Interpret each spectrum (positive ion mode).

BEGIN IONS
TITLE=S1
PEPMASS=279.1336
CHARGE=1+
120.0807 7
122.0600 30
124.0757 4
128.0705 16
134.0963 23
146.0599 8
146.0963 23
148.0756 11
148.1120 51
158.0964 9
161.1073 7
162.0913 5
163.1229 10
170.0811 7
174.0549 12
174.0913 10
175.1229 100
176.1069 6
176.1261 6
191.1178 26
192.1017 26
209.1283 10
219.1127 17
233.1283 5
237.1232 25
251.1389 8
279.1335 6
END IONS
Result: Ion formula probably C14H19N2O4+. Elutes at 2.3 min.
Peaks:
  m/z 279.1335 precursor
  m/z 251.1389 C13H19N2O3+ (loss of CO)
  m/z 237.1232 C12H17N2O3+ (loss of C2H2O)
  m/z 233.1283 C13H17N2O2+ (loss of CH2O2)
  m/z 219.1127 C12H15N2O2+ (loss of C2H4O2)
  m/z 209.1283 C11H17N2O2+ (loss of C3H2O2)
  m/z 192.1017 C11H14NO2+ (loss of C3H5NO2)
  m/z 191.1178 C11H15N2O+ (loss of C3H4O3)
  m/z 176.1069 C11H14NO+
  m/z 175.1229 C11H15N2+
  m/z 174.0913 C11H12NO+
  m/z 174.0549 C10H8NO2+
  m/z 170.0811 C8H12NO3+
  m/z 163.1229 C10H15N2+
  m/z 162.0913 C10H12NO+
  m/z 161.1073 C10H13N2+
  m/z 158.0964 C11H12N+
  m/z 148.1120 C10H14N+
  m/z 148.0756 C9H10NO+
  m/z 146.0963 C10H12N+
  m/z 146.0599 C9H8NO+
  m/z 134.0963 C9H12N+
  m/z 128.0705 C6H10NO2+
  m/z 124.0757 C7H10NO+
  m/z 122.0600 C7H8NO+
  m/z 120.0807 C8H10N+

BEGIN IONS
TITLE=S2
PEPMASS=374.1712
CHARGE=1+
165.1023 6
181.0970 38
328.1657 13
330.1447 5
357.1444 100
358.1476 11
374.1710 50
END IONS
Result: The ion is C19H24N3O5+. Elutes at 3.7 min.
Peaks:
  m/z 374.1710 precursor
  m/z 357.1444 C19H21N2O5+ (loss of NH3)
  m/z 330.1447 C17H20N3O4+ (loss of C2H4O)
  m/z 328.1657 C18H22N3O3+ (loss of CH2O2)
  m/z 181.0970 C9H13N2O2+
  m/z 165.1023 C9H13N2O+

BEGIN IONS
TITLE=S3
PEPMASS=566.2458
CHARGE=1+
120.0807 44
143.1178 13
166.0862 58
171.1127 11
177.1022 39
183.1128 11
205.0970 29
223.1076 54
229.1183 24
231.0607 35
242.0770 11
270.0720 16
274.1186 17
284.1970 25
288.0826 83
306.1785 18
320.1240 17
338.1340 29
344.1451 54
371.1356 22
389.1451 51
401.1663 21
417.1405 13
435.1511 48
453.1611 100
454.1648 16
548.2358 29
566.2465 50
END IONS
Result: C25H36N5O10+; most likely C25H35N5O10 as [M+H]+. No structure assigned. Class: Polypeptides. Elutes at 2.3 min.
Peaks:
  m/z 566.2465 precursor
  m/z 548.2358 C25H34N5O9+ (loss of H2O)
  m/z 453.1611 C19H25N4O9+
  m/z 435.1511 C19H23N4O8+
  m/z 417.1405 C19H21N4O7+
  m/z 401.1663 C16H25N4O8+
  m/z 344.1451 C14H22N3O7+
  m/z 338.1340 C15H20N3O6+
  m/z 320.1240 C15H18N3O5+
  m/z 288.0826 C10H14N3O7+
  m/z 284.1970 C14H26N3O3+
  m/z 274.1186 C14H16N3O3+
  m/z 270.0720 C10H12N3O6+
  m/z 242.0770 C9H12N3O5+
  m/z 231.0607 C8H11N2O6+
  m/z 229.1183 C10H17N2O4+
  m/z 223.1076 C11H15N2O3+
  m/z 205.0970 C11H13N2O2+
  m/z 183.1128 C9H15N2O2+
  m/z 177.1022 C10H13N2O+
  m/z 171.1127 C8H15N2O2+
  m/z 166.0862 C9H12NO2+
  m/z 143.1178 C7H15N2O+
  m/z 120.0807 C8H10N+

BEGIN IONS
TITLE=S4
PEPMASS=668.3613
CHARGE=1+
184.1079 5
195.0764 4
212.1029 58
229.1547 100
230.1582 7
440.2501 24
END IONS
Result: C30H50N7O10+; most likely C30H49N7O10 as [M+H]+. No structure assigned. Class: Peptidomimetics. Elutes at 2.9 min.
Peaks:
  m/z 229.1547 C11H21N2O3+
  m/z 212.1029 C9H14N3O3+
  m/z 195.0764 C9H11N2O3+
  m/z 184.1079 C8H14N3O2+

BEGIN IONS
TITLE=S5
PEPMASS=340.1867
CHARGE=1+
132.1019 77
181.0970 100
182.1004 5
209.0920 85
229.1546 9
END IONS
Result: C16H26N3O5+; most likely C16H25N3O5 as [M+H]+. No structure assigned. Elutes at 2.3 min.
Peaks:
  m/z 229.1546 C11H21N2O3+
  m/z 209.0920 C10H13N2O3+
  m/z 181.0970 C9H13N2O2+
  m/z 132.1019 C6H14NO2+
Possible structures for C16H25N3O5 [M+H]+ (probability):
  7% CCC(C)C(NC(=O)C1CCCN1C(=O)C1CCC(=O)N1)C(=O)O (in silico)
  4% CC(C)CC(NC(=O)C1CCCN1C(=O)C1CCC(=O)N1)C(=O)O (in silico)
  89% none of these

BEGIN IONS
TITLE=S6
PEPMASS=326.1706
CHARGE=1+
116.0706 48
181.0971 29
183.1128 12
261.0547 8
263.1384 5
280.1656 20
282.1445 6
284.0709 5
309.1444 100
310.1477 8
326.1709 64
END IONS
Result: C15H24N3O5+; most likely C15H23N3O5 as [M+H]+. No structure assigned. Elutes at 2.9 min.
Peaks:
  m/z 326.1709 precursor
  m/z 309.1444 C15H21N2O5+ (loss of NH3)
  m/z 282.1445 C13H20N3O4+ (loss of C2H4O)
  m/z 280.1656 C14H22N3O3+ (loss of CH2O2)
  m/z 263.1384 C14H19N2O3+ (loss of CH5NO2)
  m/z 183.1128 C9H15N2O2+
  m/z 181.0971 C9H13N2O2+
  m/z 116.0706 C5H10NO2+

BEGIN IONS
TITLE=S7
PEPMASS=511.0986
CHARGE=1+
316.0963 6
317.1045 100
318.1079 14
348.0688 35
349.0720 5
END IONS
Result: Not annotated. Elutes at 5.4 min.

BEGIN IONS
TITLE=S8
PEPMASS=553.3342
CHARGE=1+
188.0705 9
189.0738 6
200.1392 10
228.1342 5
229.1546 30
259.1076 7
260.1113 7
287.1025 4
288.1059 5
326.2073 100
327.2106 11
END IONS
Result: C26H45N6O7+; most likely C26H44N6O7 as [M+H]+. No structure assigned. Class: Polypeptides. Elutes at 2.9 min.
Peaks:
  m/z 326.2073 C16H28N3O4+
  m/z 259.1076 C14H15N2O3+
  m/z 229.1546 C11H21N2O3+
  m/z 228.1342 C10H18N3O3+
  m/z 200.1392 C9H18N3O2+
  m/z 188.0705 C11H10NO2+
Possible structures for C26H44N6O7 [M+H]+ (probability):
  30% CCC(C)C(NC(=O)C(N)CC(N)=O)C(=O)N1CCCC1C(=O)N1CCCC1C(=O)NC(CC(C)C)C(=O)O
  8% CCC(C)C(NC(=O)C1CCCN1C(=O)C1CCCN1C(=O)C(NC(=O)C(N)CC(N)=O)C(C)CC)C(=O)O (in silico)
  62% none of these

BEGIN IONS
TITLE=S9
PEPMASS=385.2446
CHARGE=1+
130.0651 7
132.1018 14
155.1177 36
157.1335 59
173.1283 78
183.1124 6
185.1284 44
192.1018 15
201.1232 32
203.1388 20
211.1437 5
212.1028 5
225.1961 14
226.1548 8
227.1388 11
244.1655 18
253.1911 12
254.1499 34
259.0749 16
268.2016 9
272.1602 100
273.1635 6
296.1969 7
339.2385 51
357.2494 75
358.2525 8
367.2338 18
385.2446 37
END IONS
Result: C18H33N4O5+; most likely C18H32N4O5 as [M+H]+. No structure assigned. Elutes at 3.0 min.
Peaks:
  m/z 385.2446 precursor
  m/z 367.2338 C18H31N4O4+ (loss of H2O)
  m/z 357.2494 C17H33N4O4+ (loss of CO)
  m/z 339.2385 C17H31N4O3+ (loss of CH2O2)
  m/z 296.1969 C15H26N3O3+ (loss of C3H7NO2)
  m/z 272.1602 C12H22N3O4+
  m/z 268.2016 C14H26N3O2+
  m/z 254.1499 C12H20N3O3+
  m/z 253.1911 C14H25N2O2+
  m/z 244.1655 C11H22N3O3+
  m/z 227.1388 C11H19N2O3+
  m/z 226.1548 C11H20N3O2+
  m/z 225.1961 C13H25N2O+
  m/z 212.1028 C9H14N3O3+
  m/z 211.1437 C11H19N2O2+
  m/z 203.1388 C9H19N2O3+
  m/z 201.1232 C9H17N2O3+
  m/z 192.1018 C11H14NO2+
  m/z 185.1284 C9H17N2O2+
  m/z 183.1124 C9H15N2O2+
  m/z 173.1283 C8H17N2O2+
  m/z 157.1335 C8H17N2O+
  m/z 155.1177 C8H15N2O+
  m/z 132.1018 C6H14NO2+
  m/z 130.0651 C9H8N+

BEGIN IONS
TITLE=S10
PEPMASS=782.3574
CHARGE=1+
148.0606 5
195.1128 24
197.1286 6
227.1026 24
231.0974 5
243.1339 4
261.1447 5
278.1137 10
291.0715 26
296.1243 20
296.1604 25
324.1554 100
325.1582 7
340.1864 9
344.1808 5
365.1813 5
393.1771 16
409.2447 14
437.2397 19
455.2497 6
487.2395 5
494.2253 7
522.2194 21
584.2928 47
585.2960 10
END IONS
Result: Unknown. Elutes at 2.9 min.

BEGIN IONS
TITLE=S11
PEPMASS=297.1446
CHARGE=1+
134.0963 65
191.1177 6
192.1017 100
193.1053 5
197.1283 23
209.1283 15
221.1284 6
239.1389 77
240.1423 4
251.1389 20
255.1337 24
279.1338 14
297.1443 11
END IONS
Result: C14H21N2O5+; most likely C14H20N2O5 as [M+H]+. No structure assigned. Class: Carboxylic acids and derivatives. Elutes at 2.6 min.
Peaks:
  m/z 297.1443 precursor
  m/z 279.1338 C14H19N2O4+ (loss of H2O)
  m/z 255.1337 C12H19N2O4+ (loss of C2H2O)
  m/z 251.1389 C13H19N2O3+ (loss of CH2O2)
  m/z 239.1389 C12H19N2O3+ (loss of C2H2O2)
  m/z 221.1284 C12H17N2O2+ (loss of C2H4O3)
  m/z 209.1283 C11H17N2O2+ (loss of C3H4O3)
  m/z 197.1283 C10H17N2O2+
  m/z 192.1017 C11H14NO2+
  m/z 191.1177 C11H15N2O+
  m/z 134.0963 C9H12N+
Possible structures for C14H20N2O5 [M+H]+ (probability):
  11% CC(=O)NC(CCCCn1cccc1C(=O)CO)C(=O)O (in silico)
  3% CC(=O)NC(CCCCn1c(C=O)ccc1CO)C(=O)O (in silico)
  86% none of these

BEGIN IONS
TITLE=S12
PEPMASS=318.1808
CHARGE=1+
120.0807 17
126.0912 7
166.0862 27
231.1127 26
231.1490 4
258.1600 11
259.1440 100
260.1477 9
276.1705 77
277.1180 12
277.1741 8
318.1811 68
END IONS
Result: C17H24N3O3+; most likely C17H23N3O3 as [M+H]+. No structure assigned. Class: Carboxylic acids and derivatives. Elutes at 2.5 min.
Peaks:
  m/z 318.1811 precursor
  m/z 276.1705 C15H22N3O2+ (loss of C2H2O)
  m/z 259.1440 C15H19N2O2+ (loss of C2H5NO)
  m/z 258.1600 C15H20N3O+ (loss of C2H4O2)
  m/z 231.1490 C14H19N2O+ (loss of C3H5NO2)
  m/z 231.1127 C13H15N2O2+ (loss of C4H9NO)
  m/z 166.0862 C9H12NO2+
  m/z 126.0912 C7H12NO+
  m/z 120.0807 C8H10N+
Possible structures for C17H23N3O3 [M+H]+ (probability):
  17% CC(=O)NCCCCC1NC(=O)C(Cc2ccccc2)NC1=O (in silico)
  83% none of these

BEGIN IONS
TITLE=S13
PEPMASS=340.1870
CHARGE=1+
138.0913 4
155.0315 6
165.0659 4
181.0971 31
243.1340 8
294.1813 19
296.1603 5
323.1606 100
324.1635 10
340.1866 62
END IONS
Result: C16H26N3O5+; most likely C16H25N3O5 as [M+H]+. No structure assigned. Elutes at 3.6 min.
Peaks:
  m/z 340.1866 precursor
  m/z 323.1606 C16H23N2O5+ (loss of NH3)
  m/z 296.1603 C14H22N3O4+ (loss of C2H4O)
  m/z 294.1813 C15H24N3O3+ (loss of CH2O2)
  m/z 243.1340 C11H19N2O4+ (loss of C5H7NO)
  m/z 181.0971 C9H13N2O2+
  m/z 165.0659 C8H9N2O2+
  m/z 138.0913 C8H12NO+

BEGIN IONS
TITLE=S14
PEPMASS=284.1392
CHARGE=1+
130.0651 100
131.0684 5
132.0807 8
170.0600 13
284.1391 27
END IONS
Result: C16H17N3O2, seen as [M+H]+. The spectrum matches cyclo(L-Trp-L-Pro), O=C1NC(Cc2c[nH]c3ccccc23)C(=O)N2CCCC12 (MSI level 2). Belongs to Carboxylic acids and derivatives. Elutes at 3.0 min.
Peaks:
  m/z 284.1391 precursor
  m/z 170.0600 C11H8NO+
  m/z 132.0807 C9H10N+
  m/z 130.0651 C9H8N+ indolylmethyl (quinolinium)

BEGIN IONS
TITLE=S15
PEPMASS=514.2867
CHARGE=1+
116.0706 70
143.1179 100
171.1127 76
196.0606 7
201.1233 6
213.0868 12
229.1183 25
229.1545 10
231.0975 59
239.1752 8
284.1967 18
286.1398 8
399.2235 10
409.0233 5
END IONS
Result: C23H40N5O8+; most likely C23H39N5O8 as [M+H]+. No structure assigned. Elutes at 2.6 min.
Peaks:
  m/z 399.2235 C18H31N4O6+
  m/z 286.1398 C12H20N3O5+
  m/z 284.1967 C14H26N3O3+
  m/z 239.1752 C13H23N2O2+
  m/z 231.0975 C9H15N2O5+
  m/z 229.1545 C11H21N2O3+
  m/z 229.1183 C10H17N2O4+
  m/z 213.0868 C9H13N2O4+
  m/z 201.1233 C9H17N2O3+
  m/z 196.0606 C9H10NO4+
  m/z 171.1127 C8H15N2O2+
  m/z 143.1179 C7H15N2O+
  m/z 116.0706 C5H10NO2+

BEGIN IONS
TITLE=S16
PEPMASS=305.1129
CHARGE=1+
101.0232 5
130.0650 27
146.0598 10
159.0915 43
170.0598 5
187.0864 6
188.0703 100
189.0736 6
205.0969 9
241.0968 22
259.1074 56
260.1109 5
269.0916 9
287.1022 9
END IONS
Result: C15H16N2O5, seen as [M+H]+. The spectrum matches 2-(3-carboxypropanoylamino)-3-indol-3-ylpropanoic acid, O=C(O)CCC(=O)NC(Cc1c[nH]c2ccccc12)C(=O)O (MSI level 2). Isomers are not excluded. Belongs to Carboxylic acids and derivatives. Elutes at 2.9 min.
Peaks:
  m/z 287.1022 C15H15N2O4+ (loss of H2O)
  m/z 269.0916 C15H13N2O3+ (loss of 2 H2O)
  m/z 259.1074 C14H15N2O3+ (loss of CH2O2)
  m/z 241.0968 C14H13N2O2+ (loss of CH2O2 + H2O)
  m/z 205.0969 C11H13N2O2+
  m/z 188.0703 C11H10NO2+
  m/z 187.0864 C11H11N2O+
  m/z 170.0598 C11H8NO+
  m/z 159.0915 C10H11N2+ tryptophan immonium
  m/z 146.0598 C9H8NO+
  m/z 130.0650 C9H8N+ indolylmethyl (quinolinium)
  m/z 101.0232 C4H5O3+

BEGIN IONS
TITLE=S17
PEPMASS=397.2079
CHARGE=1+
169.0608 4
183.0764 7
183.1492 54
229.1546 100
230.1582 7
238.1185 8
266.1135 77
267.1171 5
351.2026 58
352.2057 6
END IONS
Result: C18H29N4O6+; most likely C18H28N4O6 as [M+H]+. No structure assigned. Class: Polypeptides. Elutes at 2.3 min.
Peaks:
  m/z 351.2026 C17H27N4O4+ (loss of CH2O2)
  m/z 266.1135 C12H16N3O4+
  m/z 238.1185 C11H16N3O3+
  m/z 229.1546 C11H21N2O3+
  m/z 183.1492 C10H19N2O+
  m/z 183.0764 C8H11N2O3+
  m/z 169.0608 C7H9N2O3+
Possible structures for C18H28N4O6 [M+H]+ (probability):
  18% CCC(C)C(NC(=O)C1CCCN1C(=O)CNC(=O)C1CCC(=O)N1)C(=O)O (in silico)
  5% CC(C)CC(NC(=O)C1CCCN1C(=O)CNC(=O)C1CCC(=O)N1)C(=O)O (in silico)
  77% none of these

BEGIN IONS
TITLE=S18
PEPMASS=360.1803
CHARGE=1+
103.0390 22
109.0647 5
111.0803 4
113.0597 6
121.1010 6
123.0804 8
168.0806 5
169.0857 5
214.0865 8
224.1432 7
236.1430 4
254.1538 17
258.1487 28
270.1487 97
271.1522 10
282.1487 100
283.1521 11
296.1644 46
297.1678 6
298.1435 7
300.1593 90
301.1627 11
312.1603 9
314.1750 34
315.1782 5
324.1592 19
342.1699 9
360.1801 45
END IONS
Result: C20H26NO5+; most likely C20H25NO5 as [M+H]+. No structure assigned. Elutes at 5.0 min.
Peaks:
  m/z 360.1801 precursor
  m/z 342.1699 C20H24NO4+ (loss of H2O)
  m/z 324.1592 C20H22NO3+ (loss of 2 H2O)
  m/z 314.1750 C19H24NO3+ (loss of CH2O2)
  m/z 312.1603 C19H22NO3+ (loss of CH4O2)
  m/z 300.1593 C18H22NO3+ (loss of C2H4O2)
  m/z 298.1435 C18H20NO3+ (loss of C2H6O2)
  m/z 296.1644 C19H22NO2+ (loss of CH2O2 + H2O)
  m/z 282.1487 C18H20NO2+ (loss of C2H6O3)
  m/z 270.1487 C17H20NO2+ (loss of C3H6O3)
  m/z 258.1487 C16H20NO2+
  m/z 254.1538 C17H20NO+
  m/z 236.1430 C17H18N+
  m/z 224.1432 C16H18N+
  m/z 214.0865 C13H12NO2+
  m/z 169.0857 C9H13O3+
  m/z 168.0806 C12H10N+
  m/z 123.0804 C8H11O+
  m/z 121.1010 C9H13+
  m/z 113.0597 C6H9O2+
  m/z 111.0803 C7H11O+
  m/z 109.0647 C7H9O+
  m/z 103.0390 C4H7O3+

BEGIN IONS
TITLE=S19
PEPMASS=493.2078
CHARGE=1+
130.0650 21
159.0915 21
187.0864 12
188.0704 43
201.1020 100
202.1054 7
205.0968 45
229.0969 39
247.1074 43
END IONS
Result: The ion is C26H29N4O6+. Class: Carboxylic acids and derivatives. Elutes at 2.9 min.
Peaks:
  m/z 247.1074 C13H15N2O3+
  m/z 229.0969 C13H13N2O2+
  m/z 205.0968 C11H13N2O2+
  m/z 201.1020 C12H13N2O+
  m/z 188.0704 C11H10NO2+
  m/z 187.0864 C11H11N2O+
  m/z 159.0915 C10H11N2+
  m/z 130.0650 C9H8N+

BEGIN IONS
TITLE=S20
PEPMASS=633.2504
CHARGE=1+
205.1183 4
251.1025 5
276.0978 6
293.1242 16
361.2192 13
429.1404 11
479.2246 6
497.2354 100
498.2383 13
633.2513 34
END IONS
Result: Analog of Mirubactin (N=C(N)NCCCC(NC(=O)c1cccc(O)c1O)C(=O)NC(CCCN(C=O)OC(=O)c1cccc(O)c1O)C(=O)O); mass difference +28.0313, +C2H4. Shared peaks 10, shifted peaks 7. Ion C28H37N6O11+, neutral C28H36N6O11. The link is tentative. Elutes at 3.1 min.
Peaks:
  m/z 633.2513 precursor
  m/z 497.2354 C21H33N6O8+
  m/z 361.2192 C14H29N6O5+
  m/z 276.0978 C13H14N3O4+
  m/z 251.1025 C12H15N2O4+
  m/z 205.1183 C8H17N2O4+

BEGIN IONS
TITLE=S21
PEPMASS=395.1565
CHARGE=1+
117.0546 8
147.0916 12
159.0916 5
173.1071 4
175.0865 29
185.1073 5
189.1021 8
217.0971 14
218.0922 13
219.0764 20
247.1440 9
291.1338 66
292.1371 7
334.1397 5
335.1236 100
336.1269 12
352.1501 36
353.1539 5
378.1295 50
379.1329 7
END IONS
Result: C17H23N4O7+; most likely C17H22N4O7 as [M+H]+. No structure assigned. Elutes at 2.7 min.
Peaks:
  m/z 378.1295 C17H20N3O7+ (loss of NH3)
  m/z 352.1501 C16H22N3O6+ (loss of HNCO)
  m/z 335.1236 C16H19N2O6+ (loss of CH4N2O)
  m/z 334.1397 C16H20N3O5+ (loss of CH3NO2)
  m/z 291.1338 C15H19N2O4+
  m/z 247.1440 C14H19N2O2+
  m/z 219.0764 C11H11N2O3+
  m/z 218.0922 C11H12N3O2+
  m/z 217.0971 C12H13N2O2+
  m/z 189.1021 C11H13N2O+
  m/z 185.1073 C12H13N2+
  m/z 175.0865 C10H11N2O+
  m/z 173.1071 C11H13N2+
  m/z 159.0916 C10H11N2+
  m/z 147.0916 C9H11N2+
  m/z 117.0546 C5H9O3+
Possible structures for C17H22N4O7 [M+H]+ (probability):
  11% Cc1cc2nc(C(=O)NC(N)=O)c(=O)n(CC(O)C(O)C(O)CO)c2cc1C (in silico)
  89% none of these

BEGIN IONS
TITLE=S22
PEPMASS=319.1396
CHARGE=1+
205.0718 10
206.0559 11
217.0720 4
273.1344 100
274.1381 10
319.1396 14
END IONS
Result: C15H19N4O4+; most likely C15H18N4O4 as [M+H]+. No structure assigned. Class: Carboxylic acids and derivatives. Elutes at 4.0 min.
Peaks:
  m/z 319.1396 precursor
  m/z 273.1344 C14H17N4O2+ (loss of CH2O2)
  m/z 217.0720 C10H9N4O2+
  m/z 206.0559 C9H8N3O3+
  m/z 205.0718 C9H9N4O2+
Possible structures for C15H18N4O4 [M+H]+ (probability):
  15% CCC(C)C(NC(=O)c1ccc2nc(C)[nH]c(=O)c2n1)C(=O)O (in silico)
  85% none of these

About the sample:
Organism or sample type: Streptomyces sp.
Acquired on: Q Exactive
Extract: methanol
Medium: ISP-2 agar
Time: 14 days
Method: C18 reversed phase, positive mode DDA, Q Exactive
Material: culture extract
Data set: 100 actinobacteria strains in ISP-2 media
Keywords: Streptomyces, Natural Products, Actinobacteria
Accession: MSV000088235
